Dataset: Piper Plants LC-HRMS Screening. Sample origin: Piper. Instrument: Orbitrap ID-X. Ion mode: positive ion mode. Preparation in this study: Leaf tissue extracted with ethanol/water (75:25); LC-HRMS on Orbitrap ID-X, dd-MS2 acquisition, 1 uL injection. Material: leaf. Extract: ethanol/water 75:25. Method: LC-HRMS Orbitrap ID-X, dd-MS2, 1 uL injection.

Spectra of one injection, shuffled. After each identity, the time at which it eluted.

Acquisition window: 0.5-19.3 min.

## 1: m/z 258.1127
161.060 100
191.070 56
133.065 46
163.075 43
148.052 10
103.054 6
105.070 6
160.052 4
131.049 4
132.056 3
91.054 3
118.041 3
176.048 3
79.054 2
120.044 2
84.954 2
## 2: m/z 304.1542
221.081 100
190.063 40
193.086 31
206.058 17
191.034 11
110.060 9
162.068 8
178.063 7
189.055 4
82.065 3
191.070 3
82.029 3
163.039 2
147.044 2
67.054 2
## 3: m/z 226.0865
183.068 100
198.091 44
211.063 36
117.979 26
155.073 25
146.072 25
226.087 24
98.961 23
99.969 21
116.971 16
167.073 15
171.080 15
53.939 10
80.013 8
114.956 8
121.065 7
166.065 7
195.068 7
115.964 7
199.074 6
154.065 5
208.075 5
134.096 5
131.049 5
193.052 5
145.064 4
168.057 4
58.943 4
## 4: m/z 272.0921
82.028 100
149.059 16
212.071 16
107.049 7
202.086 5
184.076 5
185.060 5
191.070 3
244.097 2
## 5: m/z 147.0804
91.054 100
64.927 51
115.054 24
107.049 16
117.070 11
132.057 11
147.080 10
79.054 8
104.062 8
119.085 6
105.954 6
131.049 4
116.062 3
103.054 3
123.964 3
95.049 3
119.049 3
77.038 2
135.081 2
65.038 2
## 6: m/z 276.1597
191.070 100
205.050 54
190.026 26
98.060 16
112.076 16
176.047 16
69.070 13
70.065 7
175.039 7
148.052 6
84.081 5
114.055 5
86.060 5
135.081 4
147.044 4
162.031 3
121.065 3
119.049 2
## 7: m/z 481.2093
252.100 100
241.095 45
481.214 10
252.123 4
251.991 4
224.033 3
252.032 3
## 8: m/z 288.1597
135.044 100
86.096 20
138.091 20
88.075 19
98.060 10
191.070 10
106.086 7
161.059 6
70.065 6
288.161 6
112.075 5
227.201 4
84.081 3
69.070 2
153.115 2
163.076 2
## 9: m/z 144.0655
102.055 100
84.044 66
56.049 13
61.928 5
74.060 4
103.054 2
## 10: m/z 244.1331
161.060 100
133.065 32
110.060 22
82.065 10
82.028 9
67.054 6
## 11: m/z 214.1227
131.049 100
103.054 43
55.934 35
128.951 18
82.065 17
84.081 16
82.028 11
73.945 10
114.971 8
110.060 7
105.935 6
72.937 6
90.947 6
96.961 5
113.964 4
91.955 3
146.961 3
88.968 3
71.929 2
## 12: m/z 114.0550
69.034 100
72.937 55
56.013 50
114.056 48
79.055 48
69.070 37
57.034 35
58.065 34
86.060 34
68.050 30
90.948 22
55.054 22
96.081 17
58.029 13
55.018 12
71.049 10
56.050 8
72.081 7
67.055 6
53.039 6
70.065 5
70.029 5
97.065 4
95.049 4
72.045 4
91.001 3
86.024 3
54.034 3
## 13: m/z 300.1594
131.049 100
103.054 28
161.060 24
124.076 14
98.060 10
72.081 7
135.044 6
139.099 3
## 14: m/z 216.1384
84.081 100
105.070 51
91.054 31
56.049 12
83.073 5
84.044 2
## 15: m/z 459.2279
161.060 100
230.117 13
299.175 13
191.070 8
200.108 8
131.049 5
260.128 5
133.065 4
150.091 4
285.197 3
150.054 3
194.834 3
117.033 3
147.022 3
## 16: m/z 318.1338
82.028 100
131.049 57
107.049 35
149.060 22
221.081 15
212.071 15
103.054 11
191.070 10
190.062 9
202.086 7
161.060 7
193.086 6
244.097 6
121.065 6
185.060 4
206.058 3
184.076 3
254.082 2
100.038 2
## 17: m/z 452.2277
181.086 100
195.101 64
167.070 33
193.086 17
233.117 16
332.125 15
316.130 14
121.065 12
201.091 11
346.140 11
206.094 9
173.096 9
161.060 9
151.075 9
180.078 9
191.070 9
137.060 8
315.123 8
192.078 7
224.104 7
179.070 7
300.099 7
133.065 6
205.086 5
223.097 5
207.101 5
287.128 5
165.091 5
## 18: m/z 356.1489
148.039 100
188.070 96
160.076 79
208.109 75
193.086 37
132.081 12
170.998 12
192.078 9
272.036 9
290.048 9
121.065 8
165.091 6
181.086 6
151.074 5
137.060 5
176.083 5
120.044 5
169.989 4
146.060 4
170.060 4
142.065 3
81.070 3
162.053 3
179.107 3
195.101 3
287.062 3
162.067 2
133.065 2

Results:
1 (258.1127): The ion is C15H16NO3+. Likely class: Cinnamic acids and derivatives. RT 9.32 min.
Peaks:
103.054: C8H7+
105.070: C8H9+
131.049: C9H7O+
133.065: C9H9O+
161.060: C10H9O2+ (loss of C5H7NO)
163.075: C10H11O2+ (loss of C5H5NO)
191.070: C11H11O3+ (loss of C4H5N)
2 (304.1542): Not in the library, but it fragments like Cinoctramide (COc1cc(C=CC(=O)N2CCCCCCC2)cc(OC)c1OC) offset by -30.0470 = -C2H6. That gives C17H21NO4 ([M+H]+). RT 8.95 min.
Peaks:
82.065: C5H8N+
110.060: C6H8NO+
147.044: C9H7O2+
163.039: C9H7O3+
189.055: C11H9O3+
190.063: C11H10O3+•
191.034: C10H7O4+
191.070: C11H11O3+
193.086: C11H13O3+
206.058: C11H10O4+•
221.081: C12H13O4+ (loss of C5H9N)
3 (226.0865): The ion is C14H12NO2+. RT 9.12 min.
Peaks:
80.013: C4H2NO+
121.065: C8H9O+
131.049: C9H7O+ (loss of C5H5NO)
145.064: C10H9O+ (loss of C4H3NO)
146.072: C10H10O+•
154.065: C11H8N+ (loss of C3H4O2)
155.073: C11H9N+•
166.065: C12H8N+ (loss of C2H4O2)
167.073: C12H9N+•
171.080: C12H11O+ (loss of C2HNO)
183.068: C12H9NO+•
198.091: C13H12NO+ (loss of CO)
199.074: C13H11O2+ (loss of HCN)
208.075: C14H10NO+ (loss of H2O)
211.063: C13H9NO2+•
226.087: C14H12NO2+ (precursor)
4 (272.0921): The ion is C15H14NO4+. RT 8.70 min.
Peaks:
82.028: C4H4NO+
107.049: C7H7O+
149.059: C9H9O2+
184.076: C12H10NO+ (loss of C3H4O3)
185.060: C12H9O2+ (loss of C3H5NO2)
202.086: C12H12NO2+ (loss of C3H2O2)
212.071: C13H10NO2+ (loss of C2H4O2)
5 (147.0804): The ion is C10H11O+. RT 9.34 min.
Peaks:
79.054: C6H7+ (loss of C4H4O)
91.054: C7H7+ (loss of C3H4O)
107.049: C7H7O+ (loss of C3H4)
115.054: C9H7+ (loss of CH4O)
117.070: C9H9+ (loss of CH2O)
119.085: C9H11+ (loss of CO)
131.049: C9H7O+ (loss of CH4)
132.057: C9H8O+•
147.080: C10H11O+ (precursor)
6 (276.1597): Ion C16H22NO3+, likely [M+H]+ of C16H21NO3; structure open. Likely class: Cinnamic acids and derivatives. Confidence 0.98. RT 9.17 min.
Peaks:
69.070: C5H9+
70.065: C4H8N+
84.081: C5H10N+
86.060: C4H8NO+
98.060: C5H8NO+
112.076: C6H10NO+
114.055: C5H8NO2+
135.081: C9H11O+
175.039: C10H7O3+
176.047: C10H8O3+•
191.070: C11H11O3+ (loss of C5H11N)
7 (481.2093): Ion C28H30N2NaO4+, likely [2M+Na]+ of C14H15NO2; structure open. Likely class: Cinnamic acids and derivatives. Another ion of the same compound would help confirm this. Confidence 0.90. RT 9.45 min.
Peaks:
241.095: C12H14N2NaO2+
252.100: C14H15NNaO2+
252.123: C13H18NO4+
481.214: C28H30N2NaO4+ (precursor)
8 (288.1597): [M+H]+ of Piperanine (C17H21NO3); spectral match. O=C(C=CCCc1ccc2c(c1)OCO2)N1CCCCC1. Belongs to Organoheterocyclic compounds / Benzodioxoles. RT 9.45 min.
Peaks:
86.096: C5H12N+ (*N1CCCCC1)
88.075: C4H10NO+
106.086: C4H12NO2+
112.075: C6H10NO+ (*C(=O)N1CCCCC1)
135.044: C8H7O2+ methylenedioxybenzyl or methoxybenzoyl
138.091: C8H12NO+ (*C=CC(=O)N1CCCCC1)
161.059: C10H9O2+
288.161: C17H22NO3+ (precursor)
9 (144.0655): The ion is C6H10NO3+. RT 8.74 min.
Peaks:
56.049: C3H6N+ (loss of C3H4O3)
84.044: C4H6NO+ (loss of C2H4O2)
102.055: C4H8NO2+ (loss of C2H2O)
10 (244.1331): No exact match. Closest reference: Piperlotine A, COc1ccc(C=CC(=O)N2CCCC2)cc1 ([M+H]+ 232.1332), shifted by +12.0000 (+C). That gives C15H17NO2 ([M+H]+). The formula is firmer than the structure. RT 8.97 min.
Peaks:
67.054: C5H7+
82.065: C5H8N+
110.060: C6H8NO+
133.065: C9H9O+
161.060: C10H9O2+ (loss of C5H9N)
11 (214.1227): Ion C14H16NO+, likely [M+H]+ of C14H15NO; structure open. Likely class: Cinnamic acids and derivatives. RT 9.48 min.
Chance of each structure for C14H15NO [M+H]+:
1-(3,4-dihydro-2H-pyridin-1-yl)-3-phenylprop-2-en-1-one, O=C(C=Cc1ccccc1)N1C=CCCC1 26%
something else 74%
Peaks:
82.028: C4H4NO+
82.065: C5H8N+
84.081: C5H10N+
103.054: C8H7+
110.060: C6H8NO+
131.049: C9H7O+ (loss of C5H9N)
12 (114.0550): The ion is C5H8NO2+. May be an in-source fragment. Confidence 1.00. RT 8.92 min.
Peaks:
53.039: C4H5+ (loss of CH3NO2)
55.018: C3H3O+ (loss of C2H5NO)
55.054: C4H7+ (loss of CHNO2)
56.013: C2H2NO+ (loss of C3H6O)
56.050: C3H6N+ (loss of C2H2O2)
57.034: C3H5O+ (loss of C2H3NO)
58.029: C2H4NO+ (loss of C3H4O)
58.065: C3H8N+ (loss of C2O2)
68.050: C4H6N+ (loss of CH2O2)
69.034: C4H5O+ (loss of CH3NO)
70.029: C3H4NO+ (loss of C2H4O)
70.065: C4H8N+ (loss of CO2)
71.049: C4H7O+ (loss of HNCO)
86.060: C4H8NO+ (loss of CO)
114.056: C5H8NO2+ (precursor)
13 (300.1594): Ion C18H22NO3+, likely [M+H]+ of C18H21NO3; structure open. Likely class: Benzodioxoles. RT 9.63 min.
Peaks:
72.081: C4H10N+
98.060: C5H8NO+
103.054: C8H7+
124.076: C7H10NO+
131.049: C9H7O+
135.044: C8H7O2+
161.060: C10H9O2+
14 (216.1384): Ion C14H18NO+, likely [M+H]+ of C14H17NO; structure open. RT 9.56 min.
Chance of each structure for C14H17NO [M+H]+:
N-pent-4-ynyl-3-phenylpropanamide, C#CCCCNC(=O)CCc1ccccc1 11%
O=C(CCc1ccccc1)N1C=CCCC1 (in silico) 11%
something else 78%
Peaks:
56.049: C3H6N+
84.081: C5H10N+
91.054: C7H7+
105.070: C8H9+
15 (459.2279): The ion is C28H31N2O4+. Confidence 0.91. RT 9.02 min.
Chance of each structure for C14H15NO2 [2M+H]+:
COc1ccc(C=CC(=O)N2C=CCC2)cc1 (in silico) 15%
3-(4-methoxyphenyl)-N-methyl-N-prop-2-ynylprop-2-enamide, C#CCN(C)C(=O)C=Cc1ccc(OC)cc1 6%
something else 79%
Peaks:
131.049: C9H7O+
133.065: C9H9O+
161.060: C10H9O2+
191.070: C11H11O3+
200.108: C13H14NO+
230.117: C14H16NO2+
260.128: C15H18NO3+
299.175: C18H23N2O2+
16 (318.1338): Ion C17H20NO5+, likely [M+H]+ of C17H19NO5; structure open. RT 8.71 min.
Chance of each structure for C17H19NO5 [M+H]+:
Piperlongumine, COc1cc(C=CC(=O)N2CCC=CC2=O)cc(OC)c1OC 17%
something else 83%
Peaks:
82.028: C4H4NO+
103.054: C8H7+
107.049: C7H7O+
121.065: C8H9O+
131.049: C9H7O+
149.060: C9H9O2+
161.060: C10H9O2+
191.070: C11H11O3+
193.086: C11H13O3+
202.086: C12H12NO2+
212.071: C13H10NO2+
221.081: C12H13O4+ (loss of C5H7NO)
244.097: C14H14NO3+ (loss of C3H6O2)
17 (452.2277): Ion C23H34NO8+, likely [M+NH4]+ of C23H30O8; structure open. Confidence 0.97. RT 9.54 min.
Peaks:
121.065: C8H9O+
133.065: C9H9O+
137.060: C8H9O2+
151.075: C9H11O2+
161.060: C10H9O2+
165.091: C10H13O2+
167.070: C9H11O3+
173.096: C12H13O+
179.070: C10H11O3+
181.086: C10H13O3+
191.070: C11H11O3+
193.086: C11H13O3+
195.101: C11H15O3+
201.091: C13H13O2+
205.086: C12H13O3+
207.101: C12H15O3+
223.097: C12H15O4+
233.117: C14H17O3+
287.128: C17H19O4+
316.130: C18H20O5+•
332.125: C18H20O6+•
346.140: C19H22O6+•
18 (356.1489): Ion C20H22NO5+, likely [M+H]+ of C20H21NO5; structure open. RT 8.90 min.
Peaks:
120.044: C7H6NO+
121.065: C8H9O+
132.081: C9H10N+
137.060: C8H9O2+
146.060: C9H8NO+
148.039: C8H6NO2+
151.074: C9H11O2+
160.076: C10H10NO+
165.091: C10H13O2+
181.086: C10H13O3+
188.070: C11H10NO2+
193.086: C11H13O3+
208.109: C12H16O3+•
